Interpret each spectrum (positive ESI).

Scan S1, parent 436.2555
436.2554[100] "C21H34N5O5+ precursor"
418.2449[8] "C21H32N5O4+"
252.1819[40] "C12H22N5O+"
235.1553[23] "C12H19N4O+"
181.1086[16] "C8H13N4O+"
166.0975[21] "C8H12N3O+"
139.0756[13] "C8H11O2+"
138.0665[41] "C6H8N3O+"
98.0965[12] "C6H12N+"
86.0965[23] "C5H12N+"
84.0809[14] "C5H10N+"
73.0650[10] "C4H9O+"
72.0810[37] "C4H10N+"
70.0654[19] "C4H8N+"
Result: Composition C21H34N5O5+; not identified further. Another ion of the same compound would help confirm this. RT 2.6 min.

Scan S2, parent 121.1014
121.1013[80] "C9H13+ precursor"
105.0700[20] "C8H9+"
95.0855[5] "C7H11+"
95.0491[9]
94.0733[8]
93.0699[100] "C7H9+"
91.0542[13] "C7H7+"
88.0232[31]
81.0700[5] "C6H9+"
79.0544[48] "C6H7+"
79.0180[88]
70.0128[28]
67.0546[18] "C5H7+"
56.9652[17]
Result: Composition C9H13+; not identified further. RT 2.6 min.
Possible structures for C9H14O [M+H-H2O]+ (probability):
  cyclonona-2,6-dien-1-ol, OC1C=CCCC=CCC1 (0.06)
  2-methylocta-3,5,7-trien-2-ol, C=CC=CC=CC(C)(C)O (0.05)
  not listed (0.89)

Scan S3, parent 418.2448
418.2448[100] "C21H32N5O4+ precursor"
281.1859[6] "C15H25N2O3+"
238.1437[12] "C13H20NO3+"
181.1085[5] "C8H13N4O+"
166.0976[12] "C8H12N3O+"
164.0819[4] "C8H10N3O+"
139.0756[15] "C8H11O2+"
139.0699[5]
138.0665[64] "C6H8N3O+"
98.0965[9] "C6H12N+"
98.0601[4] "C5H8NO+"
86.0965[5] "C5H12N+"
72.0810[6] "C4H10N+"
70.0654[6] "C4H8N+"
Result: Ion C21H32N5O4+, likely [M+H]+ of C21H31N5O4; structure open. RT 2.6 min.
Possible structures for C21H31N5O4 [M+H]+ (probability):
  O=C1CC2(CCCC2)C(O)C(=O)N1CCCCN1CCN(c2ncc(O)cn2)CC1 (0.39)
  O=C1CC2(CCCC2)C(C(=O)NCCCCN2CCN(c3ncc(O)cn3)CC2)O1 (in silico) (0.07)
  not listed (0.54)

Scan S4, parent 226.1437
195.1214[13]
194.1180[100] "C11H16NO2+"
180.1021[12] "C10H14NO2+"
167.1068[12] "C10H15O2+"
166.1228[19] "C10H16NO+"
152.1071[13] "C9H14NO+"
149.0962[16] "C10H13O+"
138.1281[17] "C9H16N+"
126.0916[28] "C7H12NO+"
124.1123[12] "C8H14N+"
123.0806[13] "C8H11O+"
121.1014[30] "C9H13+"
83.0856[11] "C6H11+"
55.0547[12] "C4H7+"
Result: Composition C12H20NO3+; not identified further. RT 2.6 min.

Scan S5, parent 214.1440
214.1439[13] "C11H20NO3+ precursor"
198.1128[2]
197.1371[4]
196.1336[29] "C11H18NO2+"
178.1229[3]
151.1119[2]
127.0949[8]
126.0916[100] "C7H12NO+"
124.0760[2]
107.0856[2]
86.0965[3]
84.0890[2]
83.0856[31] "C6H11+"
55.0547[15] "C4H7+"
Result: Composition C11H20NO3+; not identified further. RT 2.7 min.

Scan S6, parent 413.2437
413.2450[4] "C24H33N2O4+ precursor"
395.2332[7] "C24H31N2O3+"
290.1385[6] "C16H20NO4+"
256.0970[5] "C15H14NO3+"
180.1020[4] "C10H14NO2+"
129.1023[5] "C6H13N2O+"
126.0915[4] "C7H12NO+"
116.0708[8] "C5H10NO2+"
86.0965[18] "C5H12N+"
84.0809[16] "C5H10N+"
72.0811[15] "C4H10N+"
70.0655[9] "C4H8N+"
59.0689[4]
58.0656[100] "C3H8N+"
Result: Ion C24H33N2O4+, likely [M+H]+ of C24H32N2O4; structure open. RT 2.7 min.

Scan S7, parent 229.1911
229.1911[25] "C12H25N2O2+ precursor"
212.1284[11]
194.1180[29]
187.1808[6] "C10H23N2O+"
170.1541[8] "C10H20NO+"
166.1228[6] "C10H16NO+"
146.1370[7]
145.1338[100] "C7H17N2O+"
128.1072[43] "C7H14NO+"
126.0916[11] "C7H12NO+"
86.0965[39] "C5H12N+"
85.0648[4] "C5H9O+"
83.0857[5] "C6H11+"
57.0704[4] "C4H9+"
Result: Ion C12H25N2O2+, likely [M+H]+ of C12H24N2O2; structure open. Likely class: Carboximidic acids and derivatives. RT 2.8 min.
Possible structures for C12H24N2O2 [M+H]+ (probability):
  CCCCC(=O)NCCCCCNC(C)=O (in silico) (0.07)
  CC(=O)NCCCCCNC(=O)CC(C)C (in silico) (0.05)
  not listed (0.88)

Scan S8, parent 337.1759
273.1597[13] "C16H21N2O2+"
194.0816[21] "C10H12NO3+"
183.0849[12]
182.0815[91] "C9H12NO3+"
180.1021[11] "C10H14NO2+"
166.0863[54] "C9H12NO2+"
165.0740[11]
164.0706[100] "C9H10NO2+"
154.0864[10] "C8H12NO2+"
150.0915[14] "C9H12NO+"
148.0759[26] "C9H10NO+"
136.0760[15] "C8H10NO+"
126.0915[19] "C7H12NO+"
124.0759[11] "C7H10NO+"
Result: Ion C17H25N2O5+, likely [M+H]+ of C17H24N2O5; structure open. RT 2.9 min.

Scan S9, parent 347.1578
347.1576[100] "C16H24N2NaO5+ precursor"
302.1785[7]
293.1751[6]
209.1173[6] "C12H17O3+"
204.0633[27] "C9H11NNaO3+"
180.1020[15] "C10H14NO2+"
148.0733[6] "C7H11NNaO+"
130.0864[5] "C6H12NO2+"
126.0916[9] "C7H12NO+"
95.0855[6] "C7H11+"
86.0965[11] "C5H12N+"
84.0809[12] "C5H10N+"
83.0856[6] "C6H11+"
81.0700[5] "C6H9+"
Result: Composition C16H24N2NaO5+; not identified further. Another ion of the same compound would help confirm this. RT 3.0 min.

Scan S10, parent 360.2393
360.2394[37] "C19H30N5O2+ precursor"
218.0793[3]
127.0755[3]
126.0915[6] "C7H12NO+"
123.0747[7]
122.0714[100] "C6H8N3+"
107.0855[3]
95.0855[3]
87.0999[2]
86.0965[11] "C5H12N+"
84.0808[5] "C5H10N+ tetrahydropyridinium (piperidine type)"
83.0857[4]
72.0810[2]
70.0654[3]
Result: Best structure, with high confidence: Gepirone, CC1(C)CC(=O)N(CCCCN2CCN(c3ncccn3)CC2)C(=O)C1 (C19H29N5O2, [M+H]+). Likely class: Diazinanes. RT 3.0 min.
Possible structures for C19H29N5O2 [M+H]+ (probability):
  Gepirone, CC1(C)CC(=O)N(CCCCN2CCN(c3ncccn3)CC2)C(=O)C1 (1.00)
  not listed (0.00)

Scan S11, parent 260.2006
260.2008[15] "C17H26NO+ precursor"
215.1431[10] "C15H19O+"
173.0963[3]
159.0804[3]
147.0806[10] "C10H11O+"
121.0649[18] "C8H9O+"
59.0689[3]
58.0656[100] "C3H8N+"
Result: Composition C17H26NO+; not identified further. Likely class: Phenol ethers. RT 3.0 min.

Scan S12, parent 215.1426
215.1431[100] "C15H19O+ precursor"
174.0993[4]
173.0963[32] "C12H13O+"
160.0836[4]
159.0805[33] "C11H11O+"
148.0840[9]
147.0807[83] "C10H11O+"
135.0807[8] "C9H11O+"
122.0683[7]
121.0650[68] "C8H9O+"
107.0857[5] "C8H11+"
91.0542[6] "C7H7+"
81.0701[7] "C6H9+"
69.0702[5] "C5H9+"
Result: Composition C15H19O+; not identified further. RT 3.0 min.

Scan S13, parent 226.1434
226.1434[4] "C12H20NO3+ precursor"
213.0660[5]
195.1213[12]
194.1179[100] "C11H16NO2+"
185.0712[8]
166.1227[22] "C10H16NO+"
152.1070[12] "C9H14NO+"
138.1280[16] "C9H16N+"
124.1123[11] "C8H14N+"
121.1013[4] "C9H13+"
98.0600[8] "C5H8NO+"
97.1012[9] "C7H13+"
69.0702[4]
55.0547[6] "C4H7+"
Result: Ion C12H20NO3+, likely [M+H]+ of C12H19NO3; structure open. RT 3.1 min.

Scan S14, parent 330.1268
330.1270[87] "C17H20N3O2S+ precursor"
298.1505[4]
297.1471[19] "C17H19N3O2+•"
183.0673[10]
182.0637[100] "C9H12NOS+"
169.1053[3]
168.1019[36] "C9H14NO2+"
151.0994[14] "C9H13NO+•"
150.0914[18] "C9H12NO+"
150.0744[5]
149.0710[52] "C8H9N2O+"
136.0760[7] "C8H10NO+"
120.0809[25] "C8H10N+"
93.0699[4]
Result: Level 2: Ufiprazole | C17H19N3O2S | [M+H]+ | COc1ccc2nc(SCc3ncc(C)c(OC)c3C)[nH]c2c1. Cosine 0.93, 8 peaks. RT 3.1 min.

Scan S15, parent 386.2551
386.2549[100] "C21H32N5O2+ precursor"
265.1910[4] "C15H25N2O2+"
222.1488[6] "C13H20NO2+"
180.1020[3] "C10H14NO2+"
168.1020[2] "C9H14NO2+"
152.1070[3] "C9H14NO+"
150.1027[7] "C8H12N3+"
148.0870[4] "C8H10N3+"
126.0914[1]
123.0748[4]
122.0714[60] "C6H8N3+"
Result: Neutral formula C21H31N5O2 ([M+H]+); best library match buspirone, SMILES O=C1CC2(CCCC2)CC(=O)N1CCCCN1CCN(c2ncccn2)CC1. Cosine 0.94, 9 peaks. RT 3.1 min.

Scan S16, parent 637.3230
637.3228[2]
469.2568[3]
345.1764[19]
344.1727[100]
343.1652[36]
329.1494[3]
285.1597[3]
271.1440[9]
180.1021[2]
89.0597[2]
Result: Unknown. RT 3.2 min.

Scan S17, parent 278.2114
278.2113[13] "C17H28NO2+ precursor"
261.2043[3]
260.2008[14] "C17H26NO+"
215.1430[6] "C15H19O+"
147.0806[5] "C10H11O+"
121.0649[11] "C8H9O+"
59.0689[3]
58.0656[100] "C3H8N+"
Result: Neutral formula C17H27NO2 ([M+H]+); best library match Venlafaxine, SMILES C1CCC(O)(C(CN(C)C)c2ccc(OC)cc2)CC1. The spectrum does not separate it from Zenidolol (Cc1ccc(OCC(O)C(C)NC(C)C)c2c1CCC2). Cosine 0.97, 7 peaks. RT 3.2 min.

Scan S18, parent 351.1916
319.1656[10] "C17H23N2O4+"
291.1706[15] "C16H23N2O3+"
273.1598[28] "C16H21N2O2+"
231.1492[16] "C14H19N2O+"
194.0817[14] "C10H12NO3+"
180.1021[19] "C10H14NO2+"
167.0899[10]
166.0864[100] "C9H12NO2+"
165.1024[15] "C9H13N2O+"
148.0759[43] "C9H10NO+"
138.0917[12] "C8H12NO+"
136.0761[12] "C8H10NO+"
126.0916[12] "C7H12NO+"
95.0856[9] "C7H11+"
Result: Best ion formula, uncertain: C18H27N2O5+. RT 3.3 min.

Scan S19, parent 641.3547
322.1844[18]
321.1808[100] "C17H25N2O4+"
304.1737[8]
303.1703[52] "C17H23N2O3+"
293.1857[14] "C16H25N2O3+"
275.1754[35] "C16H23N2O2+"
196.0972[22] "C10H14NO3+"
180.1020[13] "C10H14NO2+"
178.0865[42] "C10H12NO2+"
169.1055[8]
168.1020[85] "C9H14NO2+"
150.0915[46] "C9H12NO+"
126.0916[24] "C7H12NO+"
108.0808[29] "C7H10N+"
Result: Composition C34H49N4O8+; not identified further. Another ion of the same compound would help confirm this. RT 3.3 min.

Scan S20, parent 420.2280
420.2281[11] "C25H30N3O3+ precursor"
296.1475[21]
295.1441[100] "C18H19N2O2+"
126.0916[11] "C7H12NO+"
83.0856[7] "C6H11+"
55.0547[4] "C4H7+"
Result: Ion C25H30N3O3+, likely [M+H]+ of C25H29N3O3; structure open. RT 3.3 min.

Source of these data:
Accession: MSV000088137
